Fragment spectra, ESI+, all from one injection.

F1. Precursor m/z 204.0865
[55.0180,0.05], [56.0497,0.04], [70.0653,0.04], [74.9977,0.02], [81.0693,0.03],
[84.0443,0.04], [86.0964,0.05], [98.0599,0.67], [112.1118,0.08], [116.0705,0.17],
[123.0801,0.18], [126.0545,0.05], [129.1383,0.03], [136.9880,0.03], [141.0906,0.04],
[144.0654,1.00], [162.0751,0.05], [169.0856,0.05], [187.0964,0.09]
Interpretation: Level 3: related to the [M+H]+ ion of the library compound, CC(=O)OC(C)C(NC(C)C(=O)O)C(=O)O, with -CH2O (-30.0106 Da). 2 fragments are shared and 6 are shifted. Ion C8H14NO5+, neutral C8H13NO5. The formula is firmer than the structure. It comes off at 1.2 min.

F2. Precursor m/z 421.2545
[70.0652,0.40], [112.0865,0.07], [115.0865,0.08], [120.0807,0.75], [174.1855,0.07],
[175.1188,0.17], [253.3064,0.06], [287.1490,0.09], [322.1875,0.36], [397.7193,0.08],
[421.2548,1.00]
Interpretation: Assigned ions: 322.1875 C15H24N5O3+, 120.0807 C8H10N+, 70.0652 C4H8N+. Ion C20H33N6O4+, likely [M+H]+ of C20H32N6O4; structure open. (p = 0.97). It comes off at 3.5 min.
Candidates for C20H32N6O4 [M+H]+, with the chance of each: 0.48 Phe-Arg-Val, CC(C)C(NC(=O)C(CCCN=C(N)N)NC(=O)C(N)Cc1ccccc1)C(=O)O; 0.52 other

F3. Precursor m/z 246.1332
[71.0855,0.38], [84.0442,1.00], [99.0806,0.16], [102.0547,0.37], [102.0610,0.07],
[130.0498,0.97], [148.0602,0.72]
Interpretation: Fragments: 148.0602 C5H10NO4+, 130.0498 C5H8NO3+, 102.0547 C4H8NO2+, 84.0442 C4H6NO+. Glu-C6:0, C11H19NO5, [M+H]+, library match (level 2). SMILES CCCCCC(=O)NC(CCC(=O)O)C(=O)O Stereochemistry is not determined. It comes off at 4.3 min.

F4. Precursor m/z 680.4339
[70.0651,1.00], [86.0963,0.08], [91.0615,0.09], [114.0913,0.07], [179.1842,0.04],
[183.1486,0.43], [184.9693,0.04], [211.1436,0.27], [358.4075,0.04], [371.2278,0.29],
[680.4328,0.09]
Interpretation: Main product ions: 371.2278 C17H31N4O5+, 183.1486 C10H19N2O+, 70.0651 C4H8N+. Ion C33H58N7O8+, likely [M+H]+ of C33H57N7O8; structure open. Class: Polypeptides. (p = 0.91). It comes off at 4.5 min.

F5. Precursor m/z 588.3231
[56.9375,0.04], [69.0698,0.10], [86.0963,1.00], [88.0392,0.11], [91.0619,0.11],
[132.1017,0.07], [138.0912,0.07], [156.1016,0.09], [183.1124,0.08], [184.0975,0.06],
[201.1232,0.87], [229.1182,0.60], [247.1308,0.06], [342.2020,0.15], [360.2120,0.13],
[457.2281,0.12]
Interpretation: Ion C26H46N5O10+, likely [M+H]+ of C26H45N5O10; structure open. (p = 0.93). It comes off at 4.6 min.
Candidates for C26H45N5O10 [M+H]+, with the chance of each: 0.10 CC(C)CC(NC(=O)C(CC(=O)O)NC(=O)C(CC(C)C)NC(=O)C(CC(C)C)NC(=O)C(N)CC(=O)O)C(=O)O (in silico); 0.90 other

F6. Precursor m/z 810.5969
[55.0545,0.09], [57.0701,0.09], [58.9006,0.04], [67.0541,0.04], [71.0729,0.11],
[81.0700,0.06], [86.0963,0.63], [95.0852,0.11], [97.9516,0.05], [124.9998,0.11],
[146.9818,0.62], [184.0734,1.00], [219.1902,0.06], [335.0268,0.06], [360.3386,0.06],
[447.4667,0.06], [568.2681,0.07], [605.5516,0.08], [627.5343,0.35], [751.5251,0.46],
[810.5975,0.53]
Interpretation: Composition C44H86NNaO8P+; not identified further. Class: Glycerophospholipids. (p = 0.95). It comes off at 9.9 min.

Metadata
Source: Mus musculus
MS platform: Q Exactive
Material: feces
Genotype: wild type
Extract: 70% methanol
Project: BAAT knockout mouse metabolome
Tags: Mouse, bile acid, BAAT
